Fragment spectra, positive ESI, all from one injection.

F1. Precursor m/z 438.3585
strong (>30%): 299.259 [C18H35O3+]
medium (5-30%): 57.070 [C4H9+] 62.061 [C2H8NO+] 69.070 [C5H9+] 71.086 [C5H11+] 81.070 [C6H9+] 83.086 [C6H11+] 95.086 [C7H11+] 109.102 [C8H13+] 155.011 268.265 [C17H34NO+]
weak (<5%): 67.055 85.102 [C6H13+] 133.102 [C10H13+]
Identity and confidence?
Precursor ion composition C26H48NO4+; no structure assigned.

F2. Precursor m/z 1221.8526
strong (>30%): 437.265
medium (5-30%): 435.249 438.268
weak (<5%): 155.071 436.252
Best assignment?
No annotation.

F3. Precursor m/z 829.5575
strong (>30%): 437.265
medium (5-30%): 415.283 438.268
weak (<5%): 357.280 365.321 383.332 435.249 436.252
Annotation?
Unknown.

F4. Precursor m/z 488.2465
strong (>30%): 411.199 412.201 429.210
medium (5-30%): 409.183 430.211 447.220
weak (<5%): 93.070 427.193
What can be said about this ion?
Unassigned.

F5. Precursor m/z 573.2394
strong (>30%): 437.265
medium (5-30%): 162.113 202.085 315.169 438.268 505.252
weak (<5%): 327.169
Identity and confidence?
Not annotated.
